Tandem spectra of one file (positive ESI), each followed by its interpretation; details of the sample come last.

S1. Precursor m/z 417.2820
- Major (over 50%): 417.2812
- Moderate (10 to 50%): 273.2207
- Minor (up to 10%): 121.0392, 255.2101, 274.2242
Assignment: C20H42NaO7+; most likely C20H42O7 as [M+Na]+. No structure assigned. Likely class: Organooxygen compounds. Another ion of the same compound would help confirm this. (p = 0.91). Retention 516 s.

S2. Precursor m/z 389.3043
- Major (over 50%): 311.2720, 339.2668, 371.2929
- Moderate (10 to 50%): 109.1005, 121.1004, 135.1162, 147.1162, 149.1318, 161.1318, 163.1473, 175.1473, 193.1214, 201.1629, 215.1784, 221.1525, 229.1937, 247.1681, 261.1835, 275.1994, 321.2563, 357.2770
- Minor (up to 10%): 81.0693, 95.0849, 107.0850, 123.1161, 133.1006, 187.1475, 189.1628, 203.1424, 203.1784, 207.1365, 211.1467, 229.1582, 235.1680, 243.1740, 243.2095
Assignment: Assigned ions: 371.2929 C25H39O2+, 357.2770 C24H37O2+, 339.2668 C24H35O+, 311.2720 C23H35+. Composition C25H41O3+; not identified further. Likely class: Steroids and steroid derivatives. (p = 1.00). Retention 590 s.

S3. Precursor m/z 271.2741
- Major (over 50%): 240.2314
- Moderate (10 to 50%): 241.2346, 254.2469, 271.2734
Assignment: Fragments: 254.2469 C16H32NO+, 240.2314 C15H30NO+. C16H35N2O+; most likely C16H34N2O as [M+H]+. No structure assigned. (p = 1.00). Retention 468 s.
Possible structures for C16H34N2O [M+H]+ (probability): N-[3-(methylamino)propyl]dodecanamide, CCCCCCCCCCCC(=O)NCCCNC (30%) | N-(3-aminopropyl)-N-methyldodecanamide, CCCCCCCCCCCC(=O)N(C)CCCN (7%) | none of these (63%)

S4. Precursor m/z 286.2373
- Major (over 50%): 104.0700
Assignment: Composition C16H32NO3+; not identified further. (p = 1.00). Retention 593 s.

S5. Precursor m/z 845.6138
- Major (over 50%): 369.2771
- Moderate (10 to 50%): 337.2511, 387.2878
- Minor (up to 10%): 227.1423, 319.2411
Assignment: Composition C50H85O10+; not identified further. Likely class: Steroids and steroid derivatives. (p = 1.00). Retention 530 s.
Possible structures for C25H42O5 [2M+H]+ (probability): Cholic Acid, Methyl Ester, COC(=O)CCC(C)C1CCC2C3C(O)CC4CC(O)CCC4(C)C3CC(O)C12C (30%) | none of these (70%)

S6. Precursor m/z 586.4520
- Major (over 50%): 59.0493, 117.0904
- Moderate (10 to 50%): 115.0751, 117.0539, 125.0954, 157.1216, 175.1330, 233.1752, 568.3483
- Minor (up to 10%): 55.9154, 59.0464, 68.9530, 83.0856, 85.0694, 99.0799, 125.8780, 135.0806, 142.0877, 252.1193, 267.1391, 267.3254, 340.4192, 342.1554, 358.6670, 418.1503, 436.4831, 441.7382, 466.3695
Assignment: Fragments: 117.0904 C6H13O2+, 117.0539 C5H9O3+, 59.0493 C3H7O+. C29H64NO10+; most likely C29H60O10 as [M+NH4]+. No structure assigned. Likely class: Organooxygen compounds. (p = 0.94). Retention 469 s.
Possible structures for C29H60O10 [M+NH4]+ (probability): CCOC(C)COC(C)COC(C)COC(C)COC(C)COC(C)COC(C)COC(C)COC(C)CO (7%) | CCOCC(C)OCC(C)OCC(C)OCC(C)OCC(C)OCC(C)OCC(C)OCC(C)OCC(C)O (5%) | none of these (88%)

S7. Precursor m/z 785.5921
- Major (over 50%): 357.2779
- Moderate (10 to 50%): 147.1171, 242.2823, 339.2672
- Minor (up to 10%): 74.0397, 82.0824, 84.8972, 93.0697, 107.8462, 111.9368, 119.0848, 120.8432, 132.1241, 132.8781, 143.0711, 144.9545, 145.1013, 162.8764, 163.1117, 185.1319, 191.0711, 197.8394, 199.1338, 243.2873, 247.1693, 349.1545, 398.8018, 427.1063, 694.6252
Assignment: Assigned ions: 357.2779 C24H37O2+, 339.2672 C24H35O+, 147.1171 C11H15+. Composition C48H81O8+; not identified further. (p = 0.98). Retention 532 s.

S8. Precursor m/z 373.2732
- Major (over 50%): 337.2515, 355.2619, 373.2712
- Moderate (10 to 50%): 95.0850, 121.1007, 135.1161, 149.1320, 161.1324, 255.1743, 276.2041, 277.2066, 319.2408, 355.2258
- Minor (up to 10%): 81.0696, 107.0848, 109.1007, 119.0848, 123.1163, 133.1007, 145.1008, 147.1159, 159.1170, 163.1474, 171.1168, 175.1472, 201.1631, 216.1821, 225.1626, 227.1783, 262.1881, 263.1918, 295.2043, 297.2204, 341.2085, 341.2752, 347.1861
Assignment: Fragment formulas: 355.2619 C24H35O2+, 337.2515 C24H33O+, 319.2408 C24H31+, 149.1320 C11H17+, 135.1161 C10H15+, 95.0850 C7H11+. Composition C24H37O3+; not identified further. Likely class: Steroids and steroid derivatives. (p = 1.00). Retention 571 s.
Possible structures for C24H38O4 [M+H-H2O]+ (probability): 3a,7k-chenodeoxy-cholic-acid, CC(CCC(=O)O)C1CCC2C3C(=O)CC4CC(O)CCC4(C)C3CCC12C (15%) | 12alpha-hydroxy-3-oxo-5beta-cholan-24-oate, CC(CCC(=O)O)C1CCC2C3CCC4CC(=O)CCC4(C)C3CC(O)C12C (8%) | none of these (77%)

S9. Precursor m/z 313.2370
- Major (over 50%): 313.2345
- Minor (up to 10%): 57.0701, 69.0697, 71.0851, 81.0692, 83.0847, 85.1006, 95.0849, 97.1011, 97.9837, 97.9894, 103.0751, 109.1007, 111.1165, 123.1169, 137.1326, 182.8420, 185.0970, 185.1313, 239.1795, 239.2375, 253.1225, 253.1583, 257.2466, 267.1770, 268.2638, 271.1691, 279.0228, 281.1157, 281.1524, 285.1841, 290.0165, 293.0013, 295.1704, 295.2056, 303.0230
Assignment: Assigned ions: 95.0849 C7H11+, 85.1006 C6H13+, 71.0851 C5H11+. Composition C18H33O4+; not identified further. (p = 0.95). Retention 548 s.

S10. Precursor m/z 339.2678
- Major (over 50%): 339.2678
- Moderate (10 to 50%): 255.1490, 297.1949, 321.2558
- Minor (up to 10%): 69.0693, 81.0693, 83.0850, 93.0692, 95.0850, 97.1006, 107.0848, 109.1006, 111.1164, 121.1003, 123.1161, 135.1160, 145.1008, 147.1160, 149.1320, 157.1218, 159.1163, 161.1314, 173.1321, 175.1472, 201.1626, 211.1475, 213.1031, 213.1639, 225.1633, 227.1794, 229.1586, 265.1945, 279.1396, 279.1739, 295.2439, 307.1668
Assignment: Peaks explained: 321.2558 C24H33+, 109.1006 C8H13+, 95.0850 C7H11+. Composition C24H35O+; not identified further. Possibly formed in the source. (p = 1.00). Retention 592 s.

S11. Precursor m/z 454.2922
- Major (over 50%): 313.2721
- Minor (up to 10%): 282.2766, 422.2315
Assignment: Composition C21H45NO7P+; not identified further. Likely class: Glycerophospholipids. (p = 0.99). Retention 555 s.

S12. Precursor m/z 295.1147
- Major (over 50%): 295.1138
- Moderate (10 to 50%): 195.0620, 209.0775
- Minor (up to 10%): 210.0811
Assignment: Main product ions: 209.0775 C9H14NaO4+, 195.0620 C8H12NaO4+. C13H20NaO6+; most likely C13H20O6 as [M+Na]+. No structure assigned. (p = 0.98). Retention 453 s.
Possible structures for C13H20O6 [M+Na]+ (probability): CCC1CC(=O)OC(C)CC(=O)OC(C)CC(=O)O1 (17%) | CC1CCC(=O)OC(C)CC(=O)OC(C)CC(=O)O1 (in silico) (11%) | none of these (72%)

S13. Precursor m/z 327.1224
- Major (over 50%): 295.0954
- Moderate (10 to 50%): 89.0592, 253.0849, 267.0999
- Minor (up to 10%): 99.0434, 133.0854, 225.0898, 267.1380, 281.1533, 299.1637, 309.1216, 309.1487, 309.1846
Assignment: Fragments: 295.0954 C18H15O4+, 267.0999 C17H15O3+, 253.0849 C16H13O3+, 99.0434 C5H7O2+. Composition C19H19O5+; not identified further. (p = 0.99). Retention 414 s.

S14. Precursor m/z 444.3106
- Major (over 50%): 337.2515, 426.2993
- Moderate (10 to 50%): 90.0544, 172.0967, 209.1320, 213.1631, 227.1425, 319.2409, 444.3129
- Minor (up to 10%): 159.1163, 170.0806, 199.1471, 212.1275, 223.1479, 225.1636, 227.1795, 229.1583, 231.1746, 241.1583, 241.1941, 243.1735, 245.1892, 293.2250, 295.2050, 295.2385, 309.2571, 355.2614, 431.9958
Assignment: Main product ions: 426.2993 C27H40NO3+, 337.2515 C24H33O+, 319.2409 C24H31+, 90.0544 C3H8NO2+. Composition C27H42NO4+; not identified further. Likely class: Steroids and steroid derivatives. (p = 1.00). Retention 445 s.

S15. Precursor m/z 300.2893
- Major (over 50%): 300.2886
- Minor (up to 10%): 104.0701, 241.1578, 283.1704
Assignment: Composition C18H38NO2+; not identified further. (p = 0.99). Retention 534 s.

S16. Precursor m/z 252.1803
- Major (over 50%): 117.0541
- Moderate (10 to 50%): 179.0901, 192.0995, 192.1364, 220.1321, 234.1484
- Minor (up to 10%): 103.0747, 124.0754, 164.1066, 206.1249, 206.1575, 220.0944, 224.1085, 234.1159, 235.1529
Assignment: Assigned ions: 179.0901 C7H15O5+, 117.0541 C5H9O3+, 103.0747 C5H11O2+. C11H26NO5+; most likely C11H22O5 as [M+NH4]+. No structure assigned. (p = 0.91). Retention 378 s.

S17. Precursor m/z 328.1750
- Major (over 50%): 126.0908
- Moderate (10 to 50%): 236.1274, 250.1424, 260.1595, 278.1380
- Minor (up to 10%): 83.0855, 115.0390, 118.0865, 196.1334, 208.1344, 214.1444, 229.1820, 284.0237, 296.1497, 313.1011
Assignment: Assigned ions: 278.1380 C15H20NO4+, 250.1424 C14H20NO3+, 236.1274 C13H18NO3+, 126.0908 C7H12NO+. Composition C16H26NO6+; not identified further. (p = 0.96). Retention 337 s.

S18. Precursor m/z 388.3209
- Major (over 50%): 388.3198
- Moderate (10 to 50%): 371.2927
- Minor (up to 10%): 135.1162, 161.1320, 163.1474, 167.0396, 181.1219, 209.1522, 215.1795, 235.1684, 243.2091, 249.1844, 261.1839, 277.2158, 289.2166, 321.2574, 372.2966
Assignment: Main product ions: 371.2927 C25H39O2+, 321.2574 C24H33+, 215.1795 C16H23+. Composition C25H42NO2+; not identified further. Likely class: Steroids and steroid derivatives. (p = 0.92). Retention 492 s.

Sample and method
Source given for the study: environmental samples
Mass spectrometer: LTQ Orbitrap Elite
This injection: latitude and longitude as deposited: 32.54 N, 117.13 W; method: LC-MS/MS positive mode, LTQ Orbitrap Elite; material: seawater or river water; site: Border Field; extract: PPL solid-phase extraction; setting: surf zone
Study: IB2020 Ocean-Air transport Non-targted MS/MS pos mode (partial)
